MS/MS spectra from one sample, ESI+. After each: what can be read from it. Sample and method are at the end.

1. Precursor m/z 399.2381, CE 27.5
ABUNDANT (> 30 %): [67.0551 [C5H7+], 69.0344 [C4H5O+], 79.0550 [C6H7+], 81.0706 [C6H9+], 85.0292 [C4H5O2+], 91.0548 [C7H7+], 93.0705 [C7H9+], 95.0862 [C7H11+], 105.0703 [C8H9+], 107.0860 [C8H11+], 109.1016 [C8H13+], 113.0965 [C7H13O+], 121.1017 [C9H13+], 145.1012 [C11H13+], 159.1169 [C12H15+], 201.1639 [C15H21+], 204.0763, 219.1745 [C15H23O+]]
-> Ion C21H35O7+, likely [M+H]+ of C21H34O7; structure open. Class: Prenol lipids. Confidence 0.90.

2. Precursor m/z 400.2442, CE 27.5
ABUNDANT (> 30 %): [110.0716 [C5H8N3+], 368.2178 [C18H30N3O5+], 400.2453 [precursor]]
LESS ABUNDANT (5–30 %): [73.0292 [C3H5O2+], 81.0706 [C6H9+], 83.0611 [C4H7N2+], 85.0290 [C4H5O2+], 93.0452 [C5H5N2+], 95.0609 [C5H7N2+], 145.0494 [C6H9O4+], 156.0768 [C6H10N3O2+], 259.1808 [C16H23N2O+], 277.1910 [C16H25N2O2+], 322.2123 [C17H28N3O3+]]
LOW ABUNDANCE (≤ 5 %): [97.0288 [C5H5O2+], 127.0392 [C6H7O3+], 304.2017 [C17H26N3O2+], 350.2078 [C18H28N3O4+]]
-> Ion formula probably C19H34N3O6+. Confidence 0.51.

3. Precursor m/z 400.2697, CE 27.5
ABUNDANT (> 30 %): [67.0551 [C5H7+], 79.0550 [C6H7+], 81.0706 [C6H9+], 91.0549 [C7H7+], 93.0706 [C7H9+], 105.0703 [C8H9+], 107.0860 [C8H11+], 109.1015 [C8H13+], 133.1014 [C10H13+], 151.1119 [C10H15O+], 181.0858 [C10H13O3+], 253.1437 [C14H21O4+], 271.1542 [C14H23O5+], 273.1844 [C18H25O2+], 291.1948, 365.2329 [C21H33O5+]]
LESS ABUNDANT (5–30 %): [83.0499 [C5H7O+], 151.0757 [C9H11O2+]]
-> Ion C21H38NO6+, likely [M+NH4]+ of C21H34O6; structure open. Confidence 0.99.

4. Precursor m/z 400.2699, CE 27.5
ABUNDANT (> 30 %): [291.1953 [C18H27O3+], 365.2325 [C21H33O5+]]
LESS ABUNDANT (5–30 %): [55.0551 [C4H7+], 67.0550 [C5H7+], 69.0707 [C5H9+], 79.0549 [C6H7+], 81.0343 [C5H5O+], 81.0705 [C6H9+], 91.0546 [C7H7+], 93.0704 [C7H9+], 95.0862 [C7H11+], 97.1017 [C7H13+], 105.0705 [C8H9+], 107.0862 [C8H11+], 125.0964 [C8H13O+], 181.0863 [C10H13O3+], 223.1338 [C13H19O3+], 273.1852 [C18H25O2+]]
-> Ion C21H38NO6+, likely [M+NH4]+ of C21H34O6; structure open. Confidence 0.97.

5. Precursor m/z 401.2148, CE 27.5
ABUNDANT (> 30 %): [401.2148 [precursor]]
LESS ABUNDANT (5–30 %): [313.1620 [C14H26NaO6+]]
LOW ABUNDANCE (≤ 5 %): [81.0706 [C6H9+], 107.0857 [C8H11+], 135.0444 [C8H7O2+], 137.0597 [C8H9O2+], 185.0427 [C6H10NaO5+]]
-> Ion C18H34NaO8+, likely [M+Na]+ of C18H34O8; structure open. Confidence 0.91.

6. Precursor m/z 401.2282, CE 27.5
ABUNDANT (> 30 %): [96.0687, 125.0711 [C6H9N2O+], 171.0764 [C7H11N2O3+], 383.2173 [C19H31N2O6+], 401.2274 [precursor]]
LESS ABUNDANT (5–30 %): [322.1412]
LOW ABUNDANCE (≤ 5 %): [70.0660, 81.0707, 95.0609, 97.0767, 172.0803, 265.0837, 384.2213]
-> C19H33N2O7+ fits the precursor and fragments; [M+H]+ of C19H32N2O7. Structure not assigned.

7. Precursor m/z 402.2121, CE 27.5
ABUNDANT (> 30 %): [105.0704 [C8H9+], 119.0858 [C9H11+], 145.1011 [C11H13+], 245.1534 [C16H21O2+]]
LESS ABUNDANT (5–30 %): [81.0706 [C6H9+], 91.0550 [C7H7+], 93.0704 [C7H9+], 121.1016 [C9H13+], 131.0856 [C10H11+], 143.0856 [C11H11+], 157.1012 [C12H13+], 159.1165 [C12H15+], 165.0185 [C8H5O4+], 185.1323 [C14H17+], 196.1324, 205.1223 [C13H17O2+], 260.1495 [C12H22NO5+], 299.0902]
-> The ion is C19H32NO8+. Confidence 0.97.

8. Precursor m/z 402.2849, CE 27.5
ABUNDANT (> 30 %): [55.0551 [C4H7+], 67.0550 [C5H7+], 79.0549 [C6H7+], 81.0705 [C6H9+], 91.0548 [C7H7+], 93.0704 [C7H9+], 95.0858 [C7H11+], 98.0607, 105.0703 [C8H9+], 107.0858 [C8H11+], 109.1015 [C8H13+], 133.1012 [C10H13+], 151.0753 [C9H11O2+], 151.1115 [C10H15O+], 181.0860 [C10H13O3+], 275.2005 [C18H27O2+], 293.2118 [C18H29O3+], 367.2485 [C21H35O5+]]
-> The ion is C21H40NO6+. Confidence 1.00.

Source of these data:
Study organism: Rostellularia procumbens
Acquired on: Q Exactive
Data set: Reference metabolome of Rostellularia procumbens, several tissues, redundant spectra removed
